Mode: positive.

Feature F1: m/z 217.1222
    [105.070,36]
    [119.085,32]
    [131.085,241] = C10H11+ (loss of C4H6O2)
    [143.085,101] = C11H11+ (loss of C3H6O2)
    [145.101,57]
    [156.093,271] = C12H12+•
    [157.101,76] = C12H13+ (loss of C2H4O2)
    [159.117,35]
    [161.096,129] = C11H13O+ (loss of C3H4O)
    [171.117,999] = C13H15+ (loss of CH2O2)
    [173.132,108] = C13H17+ (loss of CO2)
    [175.111,67] = C12H15O+ (loss of C2H2O)
    [189.127,88] = C13H17O+ (loss of CO)
    [199.111,37]
    [199.148,48]
    [217.122,115] = C14H17O2+ precursor
Call: The ion is C14H17O2+. Eluted at 8.2 min.

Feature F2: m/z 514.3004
    [75.044,88] = C3H7O2+
    [81.070,117] = C6H9+
    [83.049,237] = C5H7O+
    [85.028,228] = C4H5O2+
    [93.070,600] = C7H9+
    [95.085,129] = C7H11+
    [105.070,86] = C8H9+
    [107.085,135] = C8H11+
    [109.065,87] = C7H9O+
    [111.044,163] = C6H7O2+
    [119.086,119] = C9H11+
    [121.101,717]
    [129.054,231] = C6H9O3+
    [149.096,236] = C10H13O+
    [167.106,329] = C10H15O2+
    [295.153,580] = C16H23O5+
    [313.163,999] = C16H25O6+
    [514.293,119]
Call: C26H44NO9+; most likely C26H40O9 as [M+NH4]+. No structure assigned. Eluted at 8.4 min.

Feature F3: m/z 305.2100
    [81.070,63] = C6H9+
    [93.070,52] = C7H9+
    [95.085,63] = C7H11+
    [107.085,72] = C8H11+ (loss of C11H18O3)
    [113.059,999] = C6H9O2+ (loss of C13H20O)
    [114.063,697]
    [119.085,82] = C9H11+ (loss of C10H18O3)
    [125.096,48] = C8H13O+ (loss of C11H16O2)
    [127.111,52] = C8H15O+ (loss of C11H14O2)
    [129.018,73]
    [135.116,59] = C10H15+ (loss of C9H14O3)
    [145.101,56]
    [157.101,48] = C12H13+ (loss of C7H16O3)
    [159.117,65]
    [259.169,52] = C17H23O2+ (loss of C2H6O)
    [287.164,76]
    [287.200,61] = C19H27O2+ (loss of H2O)
    [305.210,92] = C19H29O3+ precursor
Call: The ion is C19H29O3+. Eluted at 8.5 min.

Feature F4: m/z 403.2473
    [81.070,282] = C6H9+
    [93.070,307] = C7H9+
    [95.085,973] = C7H11+
    [105.070,313] = C8H9+
    [107.085,422] = C8H11+
    [109.101,560] = C8H13+
    [119.085,392] = C9H11+
    [123.080,322]
    [131.085,286] = C10H11+
    [133.101,757]
    [137.096,523] = C9H13O+
    [149.096,300] = C10H13O+
    [151.075,329] = C9H11O2+
    [161.132,318] = C12H17+
    [169.086,427]
    [385.196,274]
    [385.241,413]
    [403.247,999] = C24H35O5+ precursor
Call: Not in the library, but it fragments like Medrysone (CC(=O)C1CCC2C3CC(C)C4=CC(=O)CCC4(C)C3C(O)CC12C) offset by +58.0055 = +C2H2O2. Ion C24H35O5+, neutral C24H34O5. The formula is firmer than the structure. Eluted at 8.7 min.

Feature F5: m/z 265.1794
    [81.070,156] = C6H9+ (loss of C10H16O3)
    [95.085,204] = C7H11+ (loss of C9H14O3)
    [107.085,163] = C8H11+ (loss of C8H14O3)
    [109.101,170] = C8H13+ (loss of C8H12O3)
    [119.085,170] = C9H11+ (loss of C7H14O3)
    [121.101,167]
    [135.080,228]
    [145.101,233]
    [159.117,173]
    [187.112,175] = C13H15O+ (loss of C3H10O2)
    [187.148,199]
    [201.163,217]
    [205.122,189] = C13H17O2+ (loss of C3H8O)
    [219.174,180] = C15H23O+ (loss of CH2O2)
    [229.158,160] = C16H21O+ (loss of 2 H2O)
    [247.132,262]
    [247.169,999] = C16H23O2+ (loss of H2O)
    [265.179,659] = C16H25O3+ precursor
Call: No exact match. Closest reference: 1,7,7-Trimethyl-1,2,3,3a,5a,6,7,8-Octahydrocyclopenta[c]pentalene-4-Carboxylic Acid, CC1CCC2C(C(=O)O)=CC3CC(C)(C)CC132 ([M+H]+ 235.1693), shifted by +30.0106 (+CH2O). That gives C16H24O3 ([M+H]+). The formula is firmer than the structure. Eluted at 8.9 min.

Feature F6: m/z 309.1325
    [81.070,62] = C6H9+
    [95.085,85] = C7H11+
    [107.085,111] = C8H11+
    [109.101,85] = C8H13+
    [119.085,69] = C9H11+ (loss of C7H10O6)
    [121.101,88]
    [133.101,71]
    [181.049,118] = C9H9O4+ (loss of C7H12O2)
    [207.065,64] = C11H11O4+ (loss of C5H10O2)
    [223.060,999] = C11H11O5+ (loss of C5H10O)
    [225.039,125] = C10H9O6+ (loss of C6H12)
    [235.059,223] = C12H11O5+ (loss of C4H10O)
    [245.189,61]
    [273.111,125] = C16H17O4+ (loss of 2 H2O)
    [273.184,100]
    [291.121,218] = C16H19O5+ (loss of H2O)
    [291.194,153]
    [309.132,432] = C16H21O6+ precursor
Call: C16H21O6+; most likely C16H20O6 as [M+H]+. No structure assigned. Eluted at 9.1 min.
Possible structures for C16H20O6 [M+H]+ (probability): Monocerin, CCCC1CC2OC(=O)c3c(cc(OC)c(OC)c3O)C2O1, p=17%; other, p=83%

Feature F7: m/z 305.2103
    [95.085,65] = C7H11+
    [99.080,84] = C6H11O+
    [107.049,69] = C7H7O+ (loss of C12H22O2)
    [107.085,99] = C8H11+ (loss of C11H18O3)
    [109.101,74] = C8H13+ (loss of C11H16O3)
    [113.096,110] = C7H13O+ (loss of C12H16O2)
    [121.065,201] = C8H9O+ (loss of C11H20O2)
    [125.096,999] = C8H13O+ (loss of C11H16O2)
    [127.111,266] = C8H15O+ (loss of C11H14O2)
    [147.080,295] = C10H11O+ (loss of C9H18O2)
    [155.106,132] = C9H15O2+ (loss of C10H14O)
    [163.075,96] = C10H11O2+ (loss of C9H18O)
    [189.127,80] = C13H17O+ (loss of C6H12O2)
    [193.158,125] = C13H21O+ (loss of C6H8O2)
    [201.127,190] = C14H17O+ (loss of C5H12O2)
    [287.163,209]
    [287.200,128] = C19H27O2+ (loss of H2O)
    [305.210,156] = C19H29O3+ precursor
Call: The ion is C19H29O3+. Eluted at 9.1 min.

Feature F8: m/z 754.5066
    [86.060,373] = C4H8NO+
    [86.096,160] = C5H12N+
    [100.039,169] = C4H6NO2+
    [114.055,999] = C5H8NO2+
    [116.107,295] = C6H14NO+
    [154.086,158] = C8H12NO2+
    [171.113,197] = C8H15N2O2+
    [172.097,260] = C8H14NO3+
    [197.129,174] = C10H17N2O2+
    [199.144,154] = C10H19N2O2+
    [229.191,115] = C12H25N2O2+
    [311.196,197] = C16H27N2O4+
    [324.228,218] = C17H30N3O3+
    [355.233,237] = C17H31N4O4+
    [409.279,144]
    [413.276,150] = C20H37N4O5+
    [427.290,181]
    [736.492,162]
Call: C37H68N7O9+; most likely C37H67N7O9 as [M+H]+. No structure assigned. Eluted at 9.4 min.

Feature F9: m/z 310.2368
    [95.085,60] = C7H11+
    [109.101,44] = C8H13+
    [119.085,47] = C9H11+ (loss of C9H21NO3)
    [121.101,78]
    [145.101,47]
    [159.117,131]
    [173.132,179]
    [187.148,59]
    [205.122,331]
    [229.195,999] = C17H25+ (loss of CH7NO3)
    [233.153,81] = C15H21O2+ (loss of C3H11NO)
    [247.169,41] = C16H23O2+ (loss of C2H9NO)
    [247.205,62] = C17H27O+ (loss of CH5NO2)
    [257.189,56] = C18H25O+ (loss of 2 H2O + NH3)
    [265.179,102] = C16H25O3+ (loss of C2H7N)
    [275.165,54]
    [275.200,755] = C18H27O2+ (loss of H2O + NH3)
    [293.174,55]
Call: The ion is C18H32NO3+. Eluted at 9.4 min.

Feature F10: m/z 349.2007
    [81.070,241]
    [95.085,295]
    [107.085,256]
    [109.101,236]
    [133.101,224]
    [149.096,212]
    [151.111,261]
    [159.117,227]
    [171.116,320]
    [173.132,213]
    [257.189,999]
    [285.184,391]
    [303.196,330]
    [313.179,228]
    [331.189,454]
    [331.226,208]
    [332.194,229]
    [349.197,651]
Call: No annotation. Eluted at 9.5 min.

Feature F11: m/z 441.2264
    [81.070,114] = C6H9+
    [95.085,126] = C7H11+
    [105.070,175] = C8H9+
    [107.049,999] = C7H7O+
    [107.085,115] = C8H11+
    [109.101,158] = C8H13+
    [165.054,149] = C9H9O3+
    [175.112,103] = C12H15O+
    [195.065,166] = C10H11O4+
    [207.101,196] = C12H15O3+
    [219.101,379] = C13H15O3+
    [237.111,293] = C13H17O4+
    [249.111,748] = C14H17O4+ (loss of C12H16O2)
    [275.163,110] = C17H23O3+ (loss of C9H10O3)
    [301.106,168] = C17H17O5+ (loss of C9H16O)
    [355.153,741] = C21H23O5+ (loss of C5H10O)
    [373.164,470] = C21H25O6+ (loss of C5H8)
    [441.223,352] = C26H33O6+ precursor
Call: C26H33O6+; most likely C26H32O6 as [M+H]+. No structure assigned. Eluted at 9.6 min.

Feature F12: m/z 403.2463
    [81.070,192] = C6H9+
    [93.070,167] = C7H9+
    [95.085,203] = C7H11+
    [105.070,178] = C8H9+
    [107.085,201] = C8H11+
    [109.101,199] = C8H13+
    [119.085,186] = C9H11+
    [121.101,181]
    [123.117,116] = C9H15+
    [135.116,119] = C10H15+
    [145.101,134]
    [147.116,141] = C11H15+
    [149.096,122] = C10H13O+
    [159.117,146]
    [341.208,129]
    [385.197,136]
    [385.237,246] = C24H33O4+ (loss of H2O)
    [403.244,999] = C24H35O5+ precursor
Call: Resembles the [M+H]+ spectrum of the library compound (CC(C(=O)O)C1CCC2(C)C3C(=O)C=C4C(CCC(=O)C4(C)C)C3(C)CCC12C, m/z 401.2686); the precursor differs by +O -CH2. Ion C24H35O5+, neutral C24H34O5. Treat the relationship as a lead only. Eluted at 9.7 min.
